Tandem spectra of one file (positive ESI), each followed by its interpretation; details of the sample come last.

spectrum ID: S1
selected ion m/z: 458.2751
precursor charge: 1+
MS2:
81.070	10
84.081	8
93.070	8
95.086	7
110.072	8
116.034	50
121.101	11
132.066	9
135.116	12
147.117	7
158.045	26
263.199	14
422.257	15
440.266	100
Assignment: Best ion formula, uncertain: C23H40NO8+. Confidence 0.86. RT = 8.6 min Collision energy 32.
Peak assignments: 440.266 C23H38NO7+ | 158.045 C6H8NO4+ | 147.117 C11H15+ | 135.116 C10H15+ | 132.066 C5H10NO3+ | 121.101 C9H13+ | 116.034 C4H6NO3+ | 95.086 C7H11+ | 93.070 C7H9+ | 84.081 C5H10N+ | 81.070 C6H9+

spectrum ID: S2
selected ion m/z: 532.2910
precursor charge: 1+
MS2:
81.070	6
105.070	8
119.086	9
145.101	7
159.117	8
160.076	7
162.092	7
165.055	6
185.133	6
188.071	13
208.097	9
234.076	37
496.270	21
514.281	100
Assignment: Best ion formula, uncertain: C29H42NO8+. Confidence 0.83. RT = 8.7 min Collision energy 32.
Peak assignments: 514.281 C29H40NO7+ | 496.270 C29H38NO6+ | 234.076 C12H12NO4+ | 208.097 C11H14NO3+ | 188.071 C11H10NO2+ | 185.133 C14H17+ | 165.055 C9H9O3+ | 162.092 C10H12NO+ | 160.076 C10H10NO+ | 159.117 C12H15+ | 145.101 C11H13+ | 119.086 C9H11+ | 105.070 C8H9+ | 81.070 C6H9+

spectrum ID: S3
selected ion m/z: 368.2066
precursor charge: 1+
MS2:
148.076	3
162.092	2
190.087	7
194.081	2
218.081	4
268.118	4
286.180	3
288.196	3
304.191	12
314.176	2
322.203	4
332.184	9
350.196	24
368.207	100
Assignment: Ion formula C19H30NO6+; adduct and structure open. Confidence 1.00. RT = 8.5 min Collision energy 32.
Peak assignments: 368.207 precursor | 350.196 C19H28NO5+ | 322.203 C18H28NO4+ | 314.176 C19H24NO3+ | 304.191 C18H26NO3+ | 288.196 C18H26NO2+ | 286.180 C18H24NO2+ | 268.118 C13H18NO5+ | 194.081 C10H12NO3+ | 190.087 C11H12NO2+ | 162.092 C10H12NO+ | 148.076 C9H10NO+

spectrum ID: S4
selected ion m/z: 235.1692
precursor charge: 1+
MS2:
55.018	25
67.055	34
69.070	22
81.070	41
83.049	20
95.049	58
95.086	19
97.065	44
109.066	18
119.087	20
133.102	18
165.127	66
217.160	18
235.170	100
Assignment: Ion formula C15H23O2+; adduct and structure open. Confidence 1.00. RT = 8.5 min Collision energy 32.
Peak assignments: 235.170 precursor | 165.127 C11H17O+ | 133.102 C10H13+ | 109.066 C7H9O+ | 97.065 C6H9O+ | 95.086 C7H11+ | 95.049 C6H7O+ | 83.049 C5H7O+ | 81.070 C6H9+ | 69.070 C5H9+ | 67.055 C5H7+ | 55.018 C3H3O+

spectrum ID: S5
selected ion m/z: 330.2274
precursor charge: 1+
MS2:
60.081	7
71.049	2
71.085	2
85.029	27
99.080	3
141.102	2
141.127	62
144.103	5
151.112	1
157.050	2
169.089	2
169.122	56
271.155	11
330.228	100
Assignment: CAR 10:1;O, C17H31NO5, [M+H]+; acylcarnitine by its class-specific fragments. RT = 8.3 min Collision energy 32.
Peak assignments: 330.228 precursor | 271.155 C14H23O5+ | 169.122 C10H17O2+ | 144.103 C7H14NO2+ | 141.127 C9H17O+ | 99.080 C6H11O+ | 85.029 C4H5O2+ | 60.081 C3H10N+

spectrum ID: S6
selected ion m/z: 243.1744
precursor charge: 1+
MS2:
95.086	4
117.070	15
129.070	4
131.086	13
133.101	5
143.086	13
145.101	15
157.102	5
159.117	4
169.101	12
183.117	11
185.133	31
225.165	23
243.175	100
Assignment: Ion formula C17H23O+; adduct and structure open. Confidence 1.00. RT = 8.4 min Collision energy 32.
Peak assignments: 243.175 precursor | 225.165 C17H21+ | 185.133 C14H17+ | 183.117 C14H15+ | 169.101 C13H13+ | 159.117 C12H15+ | 157.102 C12H13+ | 145.101 C11H13+ | 143.086 C11H11+ | 133.101 C10H13+ | 131.086 C10H11+ | 129.070 C10H9+ | 117.070 C9H9+ | 95.086 C7H11+

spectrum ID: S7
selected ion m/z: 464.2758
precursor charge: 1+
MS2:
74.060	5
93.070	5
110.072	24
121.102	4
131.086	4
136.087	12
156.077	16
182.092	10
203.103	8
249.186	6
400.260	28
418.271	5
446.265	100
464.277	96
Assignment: Likely formula C24H37N3O6 ([M+H]+, ion C24H38N3O6+). Confidence 0.90. RT = 8.8 min Collision energy 32.
Peak assignments: 464.277 precursor | 446.265 C24H36N3O5+ | 418.271 C23H36N3O4+ | 400.260 C23H34N3O3+ | 249.186 C16H25O2+ | 203.103 C8H15N2O4+ | 182.092 C8H12N3O2+ | 156.077 C6H10N3O2+ | 136.087 C7H10N3+ | 121.102 C9H13+ | 110.072 C5H8N3+ | 93.070 C7H9+ | 74.060 C3H8NO+

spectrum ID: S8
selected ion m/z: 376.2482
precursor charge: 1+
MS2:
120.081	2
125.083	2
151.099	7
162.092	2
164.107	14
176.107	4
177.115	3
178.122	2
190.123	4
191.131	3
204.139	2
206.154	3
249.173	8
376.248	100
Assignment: Likely formula C22H33NO4 ([M+H]+, ion C22H34NO4+). Confidence 0.75. RT = 8.6 min Collision energy 32.
Peak assignments: 376.248 precursor | 249.173 C15H23NO2+• | 206.154 C13H20NO+ | 204.139 C13H18NO+ | 191.131 C12H17NO+• | 190.123 C12H16NO+ | 178.122 C11H16NO+ | 176.107 C11H14NO+ | 164.107 C10H14NO+ | 162.092 C10H12NO+ | 151.099 C9H13NO+• | 120.081 C8H10N+

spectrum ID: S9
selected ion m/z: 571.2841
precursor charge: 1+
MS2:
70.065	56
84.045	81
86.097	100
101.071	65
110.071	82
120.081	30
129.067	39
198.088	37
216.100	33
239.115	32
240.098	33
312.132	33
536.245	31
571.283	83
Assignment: Likely formula C23H38N8O9 ([M+H]+, ion C23H39N8O9+). Confidence 0.92. RT = 8.3 min Collision energy 32.
Peak assignments: 571.283 precursor | 536.245 C23H34N7O8+ | 312.132 C12H18N5O5+ | 240.098 C10H14N3O4+ | 239.115 C10H15N4O3+ | 216.100 C9H10N7+ | 198.088 C8H12N3O3+ | 129.067 C5H9N2O2+ | 120.081 C8H10N+ | 110.071 C5H8N3+ | 101.071 C4H9N2O+ | 86.097 C5H12N+ | 84.045 C4H6NO+ | 70.065 C4H8N+

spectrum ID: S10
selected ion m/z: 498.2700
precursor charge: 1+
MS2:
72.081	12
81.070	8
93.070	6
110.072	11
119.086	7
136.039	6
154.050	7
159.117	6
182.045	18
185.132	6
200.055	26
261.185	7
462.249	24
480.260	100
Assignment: Ion formula C25H40NO9+; adduct and structure open. Confidence 0.93. RT = 8.4 min Collision energy 32.
Peak assignments: 480.260 C25H38NO8+ | 462.249 C25H36NO7+ | 261.185 C17H25O2+ | 200.055 C8H10NO5+ | 185.132 C14H17+ | 182.045 C8H8NO4+ | 159.117 C12H15+ | 154.050 C7H8NO3+ | 136.039 C7H6NO2+ | 119.086 C9H11+ | 93.070 C7H9+ | 81.070 C6H9+ | 72.081 C4H10N+

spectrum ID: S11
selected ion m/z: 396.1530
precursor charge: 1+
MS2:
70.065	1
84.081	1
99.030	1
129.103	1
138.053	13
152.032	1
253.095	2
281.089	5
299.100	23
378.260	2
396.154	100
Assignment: Likely formula C19H23N3O5 ([M+Na]+, ion C19H23N3NaO5+). Confidence 0.98. RT = 8.3 min Collision energy 32.
Peak assignments: 396.154 precursor | 299.100 C14H16N2NaO4+ | 281.089 C14H14N2NaO3+ | 253.095 C13H14N2NaO2+ | 138.053 C5H9NNaO2+
Chance of each structure for C19H23N3O5 [M+Na]+: O=C1CCC(C(=O)NC(Cc2ccccc2)C(=O)N2CCCC2C(=O)O)N1 48% | CC(C)CC(C(=O)N1CCCC1C(=O)O)n1c(O)nc2ccccc2c1=O 5% | other 47%

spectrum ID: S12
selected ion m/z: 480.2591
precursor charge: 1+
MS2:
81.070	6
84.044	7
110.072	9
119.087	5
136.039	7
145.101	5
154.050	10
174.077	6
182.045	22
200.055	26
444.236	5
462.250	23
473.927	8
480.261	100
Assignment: Ion formula C25H38NO8+; adduct and structure open. Confidence 0.92. RT = 8.3 min Collision energy 32.
Peak assignments: 480.261 precursor | 462.250 C25H36NO7+ | 200.055 C8H10NO5+ | 182.045 C8H8NO4+ | 174.077 C7H12NO4+ | 154.050 C7H8NO3+ | 145.101 C11H13+ | 136.039 C7H6NO2+ | 119.087 C9H11+ | 84.044 C4H6NO+ | 81.070 C6H9+

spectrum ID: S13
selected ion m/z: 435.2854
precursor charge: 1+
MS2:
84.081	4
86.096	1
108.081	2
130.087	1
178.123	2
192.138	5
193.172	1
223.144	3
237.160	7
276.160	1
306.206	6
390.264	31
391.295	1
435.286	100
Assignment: Best ion formula, uncertain: C24H39N2O5+. Confidence 0.51. RT = 8.4 min Collision energy 32.
Peak assignments: 435.286 precursor | 390.264 C23H36NO4+ | 306.206 C18H28NO3+ | 237.160 C13H21N2O2+ | 223.144 C12H19N2O2+ | 192.138 C12H18NO+ | 178.123 C11H16NO+ | 108.081 C7H10N+ | 84.081 C5H10N+

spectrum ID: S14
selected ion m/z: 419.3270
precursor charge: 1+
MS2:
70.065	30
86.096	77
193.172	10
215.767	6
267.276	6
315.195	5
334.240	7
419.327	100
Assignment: Ion formula C25H43N2O3+; adduct and structure open. Confidence 0.92. RT = 8.3 min Collision energy 32.
Peak assignments: 419.327 precursor | 86.096 C5H12N+ | 70.065 C4H8N+

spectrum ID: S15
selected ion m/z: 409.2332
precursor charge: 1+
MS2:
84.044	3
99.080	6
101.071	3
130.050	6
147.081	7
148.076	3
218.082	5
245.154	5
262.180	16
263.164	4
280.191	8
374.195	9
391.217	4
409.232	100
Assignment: Ion formula C21H33N2O6+; adduct and structure open. Confidence 0.98. RT = 8.5 min Collision energy 32.
Peak assignments: 409.232 precursor | 280.191 C16H26NO3+ | 263.164 C16H23O3+ | 262.180 C16H24NO2+ | 245.154 C16H21O2+ | 218.082 C12H12NO3+ | 148.076 C9H10NO+ | 147.081 C10H11O+ | 130.050 C5H8NO3+ | 101.071 C4H9N2O+ | 99.080 C6H11O+ | 84.044 C4H6NO+

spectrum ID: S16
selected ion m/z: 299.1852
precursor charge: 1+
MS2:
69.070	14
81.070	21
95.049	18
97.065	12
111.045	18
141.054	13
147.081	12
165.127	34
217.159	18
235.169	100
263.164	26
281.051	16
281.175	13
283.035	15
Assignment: Ion formula C16H27O5+; adduct and structure open. Confidence 0.99. RT = 8.5 min Collision energy 32.
Peak assignments: 281.175 C16H25O4+ | 263.164 C16H23O3+ | 235.169 C15H23O2+ | 217.159 C15H21O+ | 165.127 C11H17O+ | 147.081 C10H11O+ | 141.054 C7H9O3+ | 111.045 C6H7O2+ | 97.065 C6H9O+ | 95.049 C6H7O+ | 81.070 C6H9+ | 69.070 C5H9+

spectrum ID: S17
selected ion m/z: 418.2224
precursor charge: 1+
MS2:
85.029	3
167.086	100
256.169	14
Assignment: Ion formula C23H32NO6+; adduct and structure open. Confidence 0.99. RT = 8.6 min Collision energy 32.
Peak assignments: 256.169 C17H22NO+ | 167.086 C13H11+

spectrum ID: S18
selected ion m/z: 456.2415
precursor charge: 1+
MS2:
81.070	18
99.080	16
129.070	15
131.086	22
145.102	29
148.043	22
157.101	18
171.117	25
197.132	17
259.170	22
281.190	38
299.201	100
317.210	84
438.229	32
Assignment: Ion formula C23H38NO6S+; adduct and structure open. Confidence 0.99. RT = 8.6 min Collision energy 32.
Peak assignments: 299.201 C20H27O2+ | 281.190 C20H25O+ | 259.170 C17H23O2+ | 197.132 C15H17+ | 171.117 C13H15+ | 157.101 C12H13+ | 148.043 C5H10NO2S+ | 145.102 C11H13+ | 131.086 C10H11+ | 129.070 C10H9+ | 99.080 C6H11O+ | 81.070 C6H9+

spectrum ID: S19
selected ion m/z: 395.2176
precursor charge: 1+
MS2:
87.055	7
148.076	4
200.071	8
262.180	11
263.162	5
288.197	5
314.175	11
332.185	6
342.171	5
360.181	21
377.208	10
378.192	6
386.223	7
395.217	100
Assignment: Best ion formula, uncertain: C20H31N2O6+. Confidence 0.87. RT = 8.4 min Collision energy 32.
Peak assignments: 395.217 precursor | 378.192 C20H28NO6+ | 377.208 C20H29N2O5+ | 360.181 C20H26NO5+ | 342.171 C20H24NO4+ | 332.185 C19H26NO4+ | 314.175 C19H24NO3+ | 288.197 C18H26NO2+ | 262.180 C16H24NO2+ | 200.071 C12H10NO2+ | 148.076 C9H10NO+ | 87.055 C3H7N2O+

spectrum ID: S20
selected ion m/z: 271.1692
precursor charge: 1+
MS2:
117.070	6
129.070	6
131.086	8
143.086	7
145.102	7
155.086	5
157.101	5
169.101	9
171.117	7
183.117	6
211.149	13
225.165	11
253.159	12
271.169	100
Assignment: Ion formula C18H23O2+; adduct and structure open. Confidence 1.00. RT = 8.4 min Collision energy 32.
Peak assignments: 271.169 precursor | 253.159 C18H21O+ | 225.165 C17H21+ | 211.149 C16H19+ | 183.117 C14H15+ | 171.117 C13H15+ | 169.101 C13H13+ | 157.101 C12H13+ | 155.086 C12H11+ | 145.102 C11H13+ | 143.086 C11H11+ | 131.086 C10H11+ | 129.070 C10H9+ | 117.070 C9H9+

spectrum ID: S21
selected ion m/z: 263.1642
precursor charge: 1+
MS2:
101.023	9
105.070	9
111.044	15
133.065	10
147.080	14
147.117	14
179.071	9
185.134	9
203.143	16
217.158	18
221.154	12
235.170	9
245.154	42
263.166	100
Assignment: Ion formula C16H23O3+; adduct and structure open. Confidence 1.00. RT = 8.5 min Collision energy 32.
Peak assignments: 263.166 precursor | 245.154 C16H21O2+ | 235.170 C15H23O2+ | 221.154 C14H21O2+ | 217.158 C15H21O+ | 203.143 C14H19O+ | 179.071 C10H11O3+ | 147.117 C11H15+ | 147.080 C10H11O+ | 133.065 C9H9O+ | 111.044 C6H7O2+ | 105.070 C8H9+ | 101.023 C4H5O3+

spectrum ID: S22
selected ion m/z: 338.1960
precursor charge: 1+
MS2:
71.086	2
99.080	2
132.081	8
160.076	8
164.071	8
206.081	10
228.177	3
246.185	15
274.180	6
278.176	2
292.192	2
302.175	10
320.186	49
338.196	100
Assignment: Likely formula C18H27NO5 ([M+H]+, ion C18H28NO5+). Confidence 0.73. RT = 8.6 min Collision energy 32.
Peak assignments: 338.196 precursor | 320.186 C18H26NO4+ | 302.175 C18H24NO3+ | 292.192 C17H26NO3+ | 278.176 C16H24NO3+ | 274.180 C17H24NO2+ | 246.185 C16H24NO+ | 206.081 C11H12NO3+ | 164.071 C9H10NO2+ | 160.076 C10H10NO+ | 132.081 C9H10N+ | 99.080 C6H11O+

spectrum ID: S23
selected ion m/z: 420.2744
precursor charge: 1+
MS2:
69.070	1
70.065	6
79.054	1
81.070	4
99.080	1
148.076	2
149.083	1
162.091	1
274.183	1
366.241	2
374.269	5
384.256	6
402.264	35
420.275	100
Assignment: Likely formula C24H37NO5 ([M+H]+, ion C24H38NO5+). Confidence 0.85. RT = 8.4 min Collision energy 32.
Peak assignments: 420.275 precursor | 402.264 C24H36NO4+ | 374.269 C23H36NO3+ | 148.076 C9H10NO+ | 99.080 C6H11O+ | 81.070 C6H9+ | 79.054 C6H7+ | 70.065 C4H8N+
Chance of each structure for C24H37NO5 [M+H]+: Aspochalasin E, CC1=CC2C=C(C)C(C)C3C(CC(C)C)NC(=O)C23C(=O)CC(O)C(O)C(O)CC1 14% | other 86%

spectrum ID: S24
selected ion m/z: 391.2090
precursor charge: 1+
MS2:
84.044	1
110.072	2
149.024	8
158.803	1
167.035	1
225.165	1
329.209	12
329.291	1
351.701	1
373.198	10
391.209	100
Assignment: Likely formula C20H32O6 ([M+Na]+, ion C20H32NaO6+). Confidence 0.95. RT = 8.6 min Collision energy 32.
Peak assignments: 391.209 precursor | 373.198 C20H30NaO5+ | 329.209 C19H30NaO3+ | 167.035 C8H7O4+ | 149.024 C8H5O3+

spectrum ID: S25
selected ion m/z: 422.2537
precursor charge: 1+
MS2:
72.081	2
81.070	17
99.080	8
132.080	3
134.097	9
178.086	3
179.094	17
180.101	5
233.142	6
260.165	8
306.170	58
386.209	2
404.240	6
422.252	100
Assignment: Best ion formula, uncertain: C23H36NO6+. Confidence 0.51. RT = 8.5 min Collision energy 32.
Peak assignments: 422.252 precursor | 306.170 C17H24NO4+ | 260.165 C16H22NO2+ | 233.142 C14H19NO2+• | 179.094 C10H13NO2+• | 178.086 C10H12NO2+ | 134.097 C9H12N+ | 99.080 C6H11O+ | 81.070 C6H9+

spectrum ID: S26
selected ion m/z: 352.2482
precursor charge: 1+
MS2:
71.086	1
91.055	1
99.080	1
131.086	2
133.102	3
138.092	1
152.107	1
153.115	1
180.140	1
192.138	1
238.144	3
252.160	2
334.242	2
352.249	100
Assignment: Ion formula C20H34NO4+; adduct and structure open. Confidence 0.99. RT = 8.7 min Collision energy 32.
Peak assignments: 352.249 precursor | 252.160 C14H22NO3+ | 238.144 C13H20NO3+ | 192.138 C12H18NO+ | 152.107 C9H14NO+ | 138.092 C8H12NO+ | 133.102 C10H13+ | 131.086 C10H11+ | 99.080 C6H11O+ | 91.055 C7H7+ | 71.086 C5H11+

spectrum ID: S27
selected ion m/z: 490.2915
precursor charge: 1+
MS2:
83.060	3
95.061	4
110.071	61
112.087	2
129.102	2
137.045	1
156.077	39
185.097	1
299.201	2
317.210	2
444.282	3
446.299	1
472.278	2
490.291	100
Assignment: Level 3: related to the [M+H]+ ion of His-CA, CC(CCC(=O)NC(Cc1c[nH]cn1)C(=O)O)C1CCC2C3C(O)CC4CC(O)CCC4(C)C3CC(O)C12C, with -C4H8 (-56.0626 Da). Likely C26H39N3O6, observed as [M+H]+. Treat the relationship as a lead only. RT = 8.6 min Collision energy 32.
Peak assignments: 490.291 precursor | 185.097 C13H13O+ | 156.077 C6H10N3O2+ | 112.087 C5H10N3+ | 110.071 C5H8N3+ | 95.061 C5H7N2+ | 83.060 C4H7N2+

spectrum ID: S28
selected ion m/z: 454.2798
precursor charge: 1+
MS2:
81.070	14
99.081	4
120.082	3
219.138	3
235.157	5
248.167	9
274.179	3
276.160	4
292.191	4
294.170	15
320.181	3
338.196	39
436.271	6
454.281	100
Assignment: Best ion formula, uncertain: C24H40NO7+. Confidence 0.51. RT = 8.5 min Collision energy 32.
Peak assignments: 454.281 precursor | 436.271 C24H38NO6+ | 338.196 C18H28NO5+ | 294.170 C16H24NO4+ | 292.191 C17H26NO3+ | 276.160 C16H22NO3+ | 235.157 C14H21NO2+• | 219.138 C14H19O2+ | 99.081 C6H11O+ | 81.070 C6H9+

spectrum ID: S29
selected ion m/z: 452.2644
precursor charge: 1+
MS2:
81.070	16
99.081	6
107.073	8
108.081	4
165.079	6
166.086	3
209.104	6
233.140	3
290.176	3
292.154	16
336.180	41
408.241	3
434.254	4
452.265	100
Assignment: Best ion formula, uncertain: C24H38NO7+. Confidence 0.81. RT = 8.3 min Collision energy 32.
Peak assignments: 452.265 precursor | 434.254 C24H36NO6+ | 336.180 C18H26NO5+ | 292.154 C16H22NO4+ | 290.176 C17H24NO3+ | 209.104 C11H15NO3+• | 166.086 C9H12NO2+ | 165.079 C9H11NO2+• | 108.081 C7H10N+ | 107.073 C7H9N+• | 99.081 C6H11O+ | 81.070 C6H9+

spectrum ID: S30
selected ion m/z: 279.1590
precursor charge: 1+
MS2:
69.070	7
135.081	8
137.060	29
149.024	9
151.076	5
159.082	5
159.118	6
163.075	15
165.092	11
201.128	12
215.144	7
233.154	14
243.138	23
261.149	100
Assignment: Likely formula C16H22O4 ([M+H]+, ion C16H23O4+). Confidence 0.84. RT = 8.3 min Collision energy 32.
Peak assignments: 261.149 C16H21O3+ | 243.138 C16H19O2+ | 233.154 C15H21O2+ | 201.128 C14H17O+ | 165.092 C10H13O2+ | 163.075 C10H11O2+ | 159.118 C12H15+ | 159.082 C11H11O+ | 151.076 C9H11O2+ | 149.024 C8H5O3+ | 137.060 C8H9O2+ | 135.081 C9H11O+ | 69.070 C5H9+

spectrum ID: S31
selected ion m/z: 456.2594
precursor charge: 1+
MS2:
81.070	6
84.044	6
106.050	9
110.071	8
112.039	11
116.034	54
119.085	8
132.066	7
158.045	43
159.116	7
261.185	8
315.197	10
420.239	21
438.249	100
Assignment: Ion formula C23H38NO8+; adduct and structure open. Confidence 0.93. RT = 8.3 min Collision energy 32.
Peak assignments: 438.249 C23H36NO7+ | 420.239 C23H34NO6+ | 315.197 C20H27O3+ | 261.185 C17H25O2+ | 159.116 C12H15+ | 158.045 C6H8NO4+ | 132.066 C5H10NO3+ | 119.085 C9H11+ | 116.034 C4H6NO3+ | 112.039 C5H6NO2+ | 106.050 C3H8NO3+ | 84.044 C4H6NO+ | 81.070 C6H9+

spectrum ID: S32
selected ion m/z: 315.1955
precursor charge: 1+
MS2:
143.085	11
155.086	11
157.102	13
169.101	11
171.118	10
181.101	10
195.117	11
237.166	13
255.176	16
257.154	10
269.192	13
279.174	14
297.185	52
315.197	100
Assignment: Ion formula C20H27O3+; adduct and structure open. Confidence 0.99. RT = 8.6 min Collision energy 32.
Peak assignments: 315.197 precursor | 297.185 C20H25O2+ | 279.174 C20H23O+ | 257.154 C17H21O2+ | 195.117 C15H15+ | 181.101 C14H13+ | 171.118 C13H15+ | 169.101 C13H13+ | 157.102 C12H13+ | 155.086 C12H11+ | 143.085 C11H11+

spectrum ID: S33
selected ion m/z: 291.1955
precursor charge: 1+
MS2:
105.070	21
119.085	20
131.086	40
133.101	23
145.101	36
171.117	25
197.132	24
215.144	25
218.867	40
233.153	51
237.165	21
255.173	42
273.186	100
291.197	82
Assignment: Ion formula C18H27O3+; adduct and structure open. Confidence 1.00. RT = 8.4 min Collision energy 32.
Peak assignments: 291.197 precursor | 273.186 C18H25O2+ | 237.165 C18H21+ | 233.153 C15H21O2+ | 215.144 C15H19O+ | 197.132 C15H17+ | 171.117 C13H15+ | 145.101 C11H13+ | 133.101 C10H13+ | 131.086 C10H11+ | 119.085 C9H11+ | 105.070 C8H9+

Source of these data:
Species: Homo sapiens
Instrument: Thermo Q Exactive HF-X Orbitrap
Clinical group: low semen quality
Material: seminal plasma
Birth outcome: Live birth
Sample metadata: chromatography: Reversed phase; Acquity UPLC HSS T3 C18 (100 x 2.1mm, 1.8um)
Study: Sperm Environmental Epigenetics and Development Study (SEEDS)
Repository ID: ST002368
